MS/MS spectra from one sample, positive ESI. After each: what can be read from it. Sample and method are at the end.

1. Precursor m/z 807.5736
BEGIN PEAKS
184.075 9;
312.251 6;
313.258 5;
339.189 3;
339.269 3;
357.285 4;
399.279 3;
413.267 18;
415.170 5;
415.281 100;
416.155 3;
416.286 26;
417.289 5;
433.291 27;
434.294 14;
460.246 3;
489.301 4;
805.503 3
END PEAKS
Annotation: Ion formula C48H80NaO8+; adduct and structure open. (p = 0.97). Observed at 3.4 min.

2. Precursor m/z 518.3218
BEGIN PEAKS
86.095 4;
104.107 14 C5H14NO+;
125.001 4;
146.982 38 C2H5NaO4P+;
184.075 100;
185.076 7;
313.274 31 C19H37O3+;
314.277 6;
459.246 30 C21H41NaO7P+ (C3H9N lost);
460.253 6;
518.323 6 C24H50NNaO7P+ (precursor)
END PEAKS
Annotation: Ion formula C24H50NNaO7P+; adduct and structure open. Class: Glycerophospholipids. (p = 1.00). Observed at 3.5 min.

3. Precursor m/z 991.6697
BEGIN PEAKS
104.109 13;
124.981 4;
184.031 3;
184.074 100 C5H15NO4P+;
185.076 15;
313.270 4;
459.252 4;
462.266 3;
478.328 4;
496.340 69;
497.340 34;
498.345 5;
499.353 3;
518.323 10;
991.672 11 C48H101N2O14P2+ (precursor)
END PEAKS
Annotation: Ion formula C48H101N2O14P2+; adduct and structure open. (p = 0.98). Observed at 3.5 min.

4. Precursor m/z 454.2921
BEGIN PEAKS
86.096 5;
95.088 11;
109.100 15;
119.087 7 C9H11+;
155.010 7 C3H8O5P+;
173.022 6 C3H10O6P+;
174.133 5;
201.165 5 C15H21+;
217.163 5;
225.159 5;
239.236 12 C16H31O+;
257.251 7 C16H33O2+;
275.255 8;
282.280 27 C18H36NO+;
283.285 6;
313.272 100 C19H37O3+;
313.328 7;
314.274 28
END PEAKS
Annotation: Level 3: LPE 16:0 | C21H44NO7P | [M+H]+. The spectrum gives chain length, not branching or attachment site. Observed at 3.5 min.

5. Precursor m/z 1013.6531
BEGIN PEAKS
104.108 29 C5H14NO+;
184.075 5;
459.249 33;
460.253 8;
496.338 5;
518.321 100;
519.324 23;
520.330 4;
1013.653 12 C48H100N2NaO14P2+ (precursor)
END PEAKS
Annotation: Ion formula C48H100N2NaO14P2+; adduct and structure open. Class: Glycerophospholipids. (p = 0.99). Observed at 3.6 min.

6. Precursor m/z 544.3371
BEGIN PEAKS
86.096 6 C5H12N+;
104.107 28 C5H14NO+;
125.000 5;
133.089 4;
146.983 37 C2H5NaO4P+;
158.984 4;
164.992 7 C2H7NaO5P+;
176.994 5;
184.074 36;
245.041 6;
265.254 5;
339.286 19 C19H40NaO3+;
340.289 5;
361.271 6 C21H38NaO3+;
441.233 5;
485.263 100 C23H43NaO7P+ (C3H9N lost);
486.265 26;
544.329 13
END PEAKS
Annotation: Ion formula C26H52NNaO7P+; adduct and structure open. Class: Glycerophospholipids. (p = 1.00). Observed at 3.7 min.

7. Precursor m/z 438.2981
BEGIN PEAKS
79.058 4;
88.077 3;
97.101 3;
98.093 3;
98.985 3;
140.065 5;
155.013 6;
199.146 4;
255.209 3;
266.284 100 C18H36N+;
267.286 13;
268.289 4;
271.134 3;
284.251 4;
284.294 12 C18H38NO+;
285.303 5;
420.285 5 C21H43NO5P+ (H2O lost);
438.293 9
END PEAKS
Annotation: Ion C21H45NO6P+, likely [M+H]+ of C21H44NO6P; structure open. (p = 0.92). Observed at 3.7 min.

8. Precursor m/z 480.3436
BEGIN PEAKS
86.096 14 C5H12N+;
104.107 85 C5H14NO+;
105.111 4;
125.000 39 C2H6O4P+;
143.011 4 C2H8O5P+;
165.091 10 C10H13O2+;
166.065 5;
181.027 34 C5H10O5P+;
182.028 4;
184.074 100 C5H15NO4P+;
185.076 12;
191.110 6;
203.110 4;
205.122 6 C13H17O2+;
231.140 5 C15H19O2+;
240.099 20 C8H19NO5P+;
339.286 11;
480.343 39 C24H51NO6P+ (precursor)
END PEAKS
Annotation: Ion C24H51NO6P+, likely [M+H]+ of C24H50NO6P; structure open. (p = 0.96). Observed at 3.8 min.

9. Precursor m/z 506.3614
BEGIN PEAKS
86.096 5 C5H12N+;
95.083 4;
104.107 34 C5H14NO+;
105.109 4;
125.000 10 C2H6O4P+;
143.011 3;
166.065 5;
181.027 10;
184.074 100 C5H15NO4P+;
240.100 5 C8H19NO5P+;
245.190 4;
258.115 4;
327.287 4;
503.319 3;
504.375 3;
506.354 9
END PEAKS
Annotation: [M+H]+ of LPC O-18:2, C26H52NO6P. (p = 0.91). Observed at 3.9 min.

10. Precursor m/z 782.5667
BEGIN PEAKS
86.097 3;
124.999 4;
140.074 3;
146.982 36 C2H5NaO4P+;
164.994 4;
184.074 100;
186.077 3;
210.059 3;
264.270 3;
265.253 3;
383.191 3;
577.519 8;
599.496 19;
600.500 15 C36H67NNaO4+;
723.494 18 C39H73NaO8P+ (C3H9N lost);
724.499 6;
725.492 3;
782.568 19 C42H82NNaO8P+ (precursor)
END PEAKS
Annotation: Ion formula C42H82NNaO8P+; adduct and structure open. Class: Glycerophospholipids. (p = 0.97). Observed at 4.0 min.

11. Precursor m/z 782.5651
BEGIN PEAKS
81.071 3;
86.096 5 C5H12N+;
125.001 4;
146.982 40 C2H5NaO4P+;
164.995 4;
165.098 4;
184.039 4;
184.074 100;
467.254 6 C23H41NaO6P+;
577.511 9;
578.517 8;
599.497 17;
600.501 10 C36H67NNaO4+;
601.511 4;
723.490 18 C39H73NaO8P+ (C3H9N lost);
724.503 6;
725.504 4;
782.566 17 C42H82NNaO8P+ (precursor)
END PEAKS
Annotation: Ion formula C42H82NNaO8P+; adduct and structure open. Class: Glycerophospholipids. (p = 0.97). Observed at 4.1 min.

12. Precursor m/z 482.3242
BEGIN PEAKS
85.103 8 C6H13+;
104.109 20;
109.104 10;
121.102 8 C9H13+;
137.100 9;
149.098 22 C10H13O+;
165.092 28 C10H13O2+;
184.074 35 C5H15NO4P+;
185.067 8;
199.154 7;
203.105 9;
218.068 7;
229.123 8;
285.284 17;
310.312 16 C20H40NO+;
341.143 7;
341.304 100 C21H41O3+;
342.308 14
END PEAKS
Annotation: Ion formula C23H49NO7P+; adduct and structure open. Class: Glycerophospholipids. Another ion of the same compound would help confirm this. (p = 0.92). Observed at 4.1 min.

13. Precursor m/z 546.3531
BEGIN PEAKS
86.095 8;
95.086 8 C7H11+;
104.107 38 C5H14NO+;
109.103 6 C8H13+;
146.983 58;
164.995 7;
184.076 21 C12H10NO+;
208.000 6;
285.282 6;
341.303 44 C21H41O3+;
342.312 7;
357.247 6;
485.263 15;
487.211 7;
487.277 100 C23H45NaO7P+ (C3H9N lost);
488.279 22;
489.283 6;
546.353 8 C26H54NNaO7P+ (precursor)
END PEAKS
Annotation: [M+Na]+ of C26H54NO7P. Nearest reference: LPC 18:0; the fit is partial. Branching and the place of the chain on the backbone are not determined. (lysophosphatidylcholine). Observed at 4.2 min.

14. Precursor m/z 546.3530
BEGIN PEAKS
86.095 3 C5H12N+;
104.107 33 C5H14NO+;
146.983 30 C2H5NaO4P+;
184.074 4;
341.305 22 C21H41O3+;
342.308 7;
487.279 100 C23H45NaO7P+ (C3H9N lost);
488.281 24;
489.284 5;
546.351 11 C26H54NNaO7P+ (precursor)
END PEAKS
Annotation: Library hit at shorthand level: LPC 18:0 | C26H54NO7P | [M+Na]+. (lysophosphatidylcholine). Observed at 4.3 min.

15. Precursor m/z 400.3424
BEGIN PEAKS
71.962 8;
85.028 81 C4H5O2+;
86.033 6;
109.102 11 C8H13+;
137.130 8;
144.103 54 C7H14NO2+;
147.115 8;
149.098 7 C10H13O+;
189.008 7;
199.029 7;
201.036 8;
215.179 8 C16H23+;
239.236 15 C16H31O+;
257.251 12 C16H33O2+;
283.258 7;
339.227 6;
341.267 30 C20H37O4+ (C3H9N lost);
400.342 100 C23H46NO4+ (precursor)
END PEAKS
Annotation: acylcarnitine; CAR 16:0; C23H45NO4; [M+H]+. Observed at 4.5 min.

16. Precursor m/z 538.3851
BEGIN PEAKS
86.097 6 C5H12N+;
104.107 24 C5H14NO+;
105.111 4;
106.118 3;
125.002 12 C2H6O4P+;
163.016 3;
184.074 100 C5H15NO4P+;
185.080 9;
258.111 4;
355.322 6 C22H43O3+;
538.385 14 C27H57NO7P+ (precursor)
END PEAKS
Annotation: Fragments are those of a lysophosphatidylcholine. Mass fits LPC 19:0, C27H56NO7P, as [M+H]+. The spectrum gives chain length, not branching or attachment site. Observed at 4.5 min.

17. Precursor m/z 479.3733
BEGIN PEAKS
95.086 9 C7H11+;
121.100 5 C9H13+;
123.117 5 C9H15+;
137.095 6;
137.132 5 C10H17+;
149.096 15 C10H13O+;
149.133 5 C11H17+;
163.112 11 C11H15O+;
165.092 100 C10H13O2+;
166.095 12;
177.091 8 C11H13O2+;
177.130 6 C12H17O+;
191.108 8 C12H15O2+;
203.144 5 C14H19O+;
205.122 30 C13H17O2+;
219.137 5 C14H19O2+;
341.307 6 C21H41O3+;
443.351 10 C29H47O3+ (2 H2O lost)
END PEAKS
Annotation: Ion C29H51O5+, likely [M+H]+ of C29H50O5; structure open. Class: Prenol lipids. (p = 0.94). Observed at 4.6 min.
Structure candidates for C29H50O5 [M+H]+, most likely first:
0.45 Cc1c(C)c2c(c(C)c1O)CCC(C)(CCCC(C)CCCC(C)(O)CCC(O)C(C)(C)O)O2
0.09 Cc1c(C)c2c(c(C)c1O)CCC(C)(CCCC(CO)CCCC(CO)CCCC(C)CO)O2
0.07 CCC(O)C(O)CCC(C)(O)CCCC(C)CCCC1(C)CCc2c(C)c(O)c(C)c(C)c2O1
0.39 something else

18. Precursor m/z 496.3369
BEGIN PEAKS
86.079 5;
86.096 8 C5H12N+;
95.054 5;
98.984 8 H4O4P+;
104.108 31 C5H14NO+;
125.000 12 C2H6O4P+;
155.011 8 C3H8O5P+;
165.092 26 C10H13O2+;
166.091 8;
177.094 6;
184.074 100 C5H15NO4P+;
185.079 10;
220.128 5;
241.027 5;
258.118 6;
324.323 6;
355.322 6 C22H43O3+;
496.335 5
END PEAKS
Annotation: Ion formula C24H51NO7P+; adduct and structure open. (p = 1.00). Observed at 4.6 min.

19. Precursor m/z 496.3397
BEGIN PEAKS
86.084 6;
98.984 5 H4O4P+;
104.107 19 C5H14NO+;
105.101 5;
107.089 5;
111.122 7;
123.084 5;
125.001 12 C2H6O4P+;
147.118 6 C11H15+;
149.095 5 C10H13O+;
155.016 8;
165.092 14 C10H13O2+;
166.070 7;
173.086 5;
184.074 100 C5H15NO4P+;
185.078 10;
355.321 12 C22H43O3+;
496.338 8 C24H51NO7P+ (precursor)
END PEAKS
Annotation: Ion formula C24H51NO7P+; adduct and structure open. Class: Glycerophospholipids. (p = 0.99). Observed at 4.7 min.

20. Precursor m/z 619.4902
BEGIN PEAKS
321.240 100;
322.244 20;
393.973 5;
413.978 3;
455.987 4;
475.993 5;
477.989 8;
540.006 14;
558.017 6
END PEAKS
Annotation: Ion formula C36H68NaO6+; adduct and structure open. (p = 0.90). Observed at 4.7 min.

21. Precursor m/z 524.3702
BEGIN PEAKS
86.095 5;
104.108 23 C5H14NO+;
125.002 6 C2H6O4P+;
133.087 20;
177.091 3;
177.111 4;
184.074 100 C5H15NO4P+;
185.070 7;
258.110 8 C8H21NO6P+;
327.198 8;
341.303 8 C21H41O3+;
447.273 4;
524.368 8
END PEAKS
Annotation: lysophosphatidylcholine; LPC 18:0; C26H54NO7P; [M+H]+. The spectrum gives chain length, not branching or attachment site. Observed at 4.9 min.

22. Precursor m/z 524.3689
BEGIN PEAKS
86.095 5;
95.084 4;
104.108 28 C5H14NO+;
105.107 4;
127.154 3;
133.087 4;
135.098 3;
177.114 7;
184.074 100 C5H15NO4P+;
185.077 14;
191.147 3;
222.154 3;
240.097 4;
258.106 6;
327.202 4;
341.305 6 C21H41O3+;
342.307 4;
524.374 11 C26H55NO7P+ (precursor)
END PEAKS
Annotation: Level 3: LPC 18:0 | C26H54NO7P | [M+H]+. Branching and the place of the chain on the backbone are not determined. Observed at 4.9 min.

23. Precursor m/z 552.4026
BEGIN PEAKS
104.106 23 C5H14NO+;
109.103 5;
113.038 7;
137.075 5;
152.068 6;
184.074 100 C5H15NO4P+;
185.078 9;
185.991 12;
227.180 5 C17H23+;
240.165 5;
247.234 5;
258.113 8;
269.144 7;
282.280 5 C18H36NO+;
300.285 5;
389.186 5;
389.262 5;
552.402 29 C28H59NO7P+ (precursor)
END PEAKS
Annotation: Lipid: LPC 20:0 (C28H58NO7P, [M+H]+). Branching and the place of the chain on the backbone are not determined. Observed at 5.0 min.

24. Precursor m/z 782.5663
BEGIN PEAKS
86.096 5 C5H12N+;
146.982 66 C2H5NaO4P+;
164.993 7 C2H7NaO5P+;
184.074 100;
577.519 18;
578.521 8;
599.500 31;
600.505 14;
601.505 4;
723.493 23 C39H73NaO8P+ (C3H9N lost);
724.496 9;
782.565 28 C42H82NNaO8P+ (precursor)
END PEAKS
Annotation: Ion formula C42H82NNaO8P+; adduct and structure open. Class: Glycerophospholipids. (p = 1.00). Observed at 5.1 min.

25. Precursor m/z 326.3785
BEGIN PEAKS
184.206 4 C12H26N+;
186.222 39 C12H28N+;
187.226 7;
326.378 100 C22H48N+ (precursor)
END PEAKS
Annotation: Didecyl-dimethylammonium, CCCCCCCCCC[N+](C)(C)CCCCCCCCCC or a close isomer (C22H48N, [M]+). (p = 0.95). Observed at 5.4 min.
Structure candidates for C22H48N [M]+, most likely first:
0.48 Didecyl-dimethylammonium, CCCCCCCCCC[N+](C)(C)CCCCCCCCCC
0.52 something else

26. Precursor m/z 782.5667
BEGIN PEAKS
86.097 4 C5H12N+;
146.983 100;
147.987 4;
164.994 8;
184.074 83;
265.252 3;
467.253 5 C23H41NaO6P+;
577.518 26;
578.519 10;
599.501 41;
600.504 18;
601.509 5;
723.491 38 C39H73NaO8P+ (C3H9N lost);
724.495 18;
725.497 4;
782.565 46 C42H82NNaO8P+ (precursor)
END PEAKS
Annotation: [M+Na]+ of PC 34:1, C42H82NO8P. (p = 0.94). Observed at 5.6 min.

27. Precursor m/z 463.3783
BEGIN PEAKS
135.117 6 C10H15+;
139.077 6 C8H11O2+;
149.097 10 C10H13O+;
163.114 11 C11H15O+;
165.092 100 C10H13O2+;
166.096 14;
175.112 10 C12H15O+;
177.092 22 C11H13O2+;
177.127 8 C12H17O+;
191.108 15 C12H15O2+;
203.108 22 C13H15O2+;
203.143 7 C14H19O+;
204.114 6;
205.124 19 C13H17O2+;
217.126 8;
219.139 8 C14H19O2+;
231.139 7 C15H19O2+;
427.356 12 C29H47O2+ (2 H2O lost)
END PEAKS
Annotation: Ion C29H51O4+, likely [M+H]+ of C29H50O4; structure open. (p = 0.96). Observed at 5.8 min.
Structure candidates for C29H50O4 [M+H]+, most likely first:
0.22 Cc1c(C)c2c(c(C)c1O)CCC(C)(CCCC(C)CCCC(C)(O)CCCC(C)(C)O)O2
0.05 Cc1c(C)c2c(c(C)c1O)CCC(C)(CCCC(C)CC(O)CC(C)CCCC(C)(C)O)O2
0.04 CC1=C(C)C(=O)C(CCC(C)(O)CCCC(C)CCCC(C)CCCC(C)CO)=C(C)C1=O
0.69 something else

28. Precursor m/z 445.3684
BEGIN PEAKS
135.080 10 C9H11O+;
149.097 16 C10H13O+;
163.111 19 C11H15O+;
165.092 100 C10H13O2+;
166.095 10;
175.111 11 C12H15O+;
177.092 24 C11H13O2+;
178.096 9;
185.132 10 C14H17+;
187.115 9;
189.129 10 C13H17O+;
190.099 11;
191.107 24 C12H15O2+;
200.123 9;
203.108 27 C13H15O2+;
204.115 8;
205.121 17;
231.137 10 C15H19O2+
END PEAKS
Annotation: Ion formula C29H49O3+; adduct and structure open. Class: Prenol lipids. (p = 1.00). Observed at 6.1 min.
Structure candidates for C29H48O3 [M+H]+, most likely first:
0.07 Cc1c(C)c2c(c(C)c1O)CC(=O)C(C)(CCCC(C)CCCC(C)CCCC(C)C)O2
0.05 Cc1c(C)c2c(c(C)c1O)CCC(C)(CCCC(C)CCCC(C)CCCC(C)C=O)O2 (in silico)
0.88 something else

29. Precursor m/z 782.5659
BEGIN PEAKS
86.097 5 C5H12N+;
146.983 89 C2H5NaO4P+;
164.993 11 C2H7NaO5P+;
184.075 100;
467.255 4;
577.518 22;
578.521 9;
599.500 41;
600.504 16;
601.507 4;
723.492 35 C39H73NaO8P+ (C3H9N lost);
724.495 15;
725.496 4;
782.565 44 C42H82NNaO8P+ (precursor)
END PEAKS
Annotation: Ion formula C42H82NNaO8P+; adduct and structure open. Class: Glycerophospholipids. (p = 1.00). Observed at 6.1 min.

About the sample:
Organism or sample type: Mus musculus
Instrument: impact
Material: feces
Genotype: ApoE knockout
Dataset: ApoE-Knockout Mice Hypoxia Antibiotics
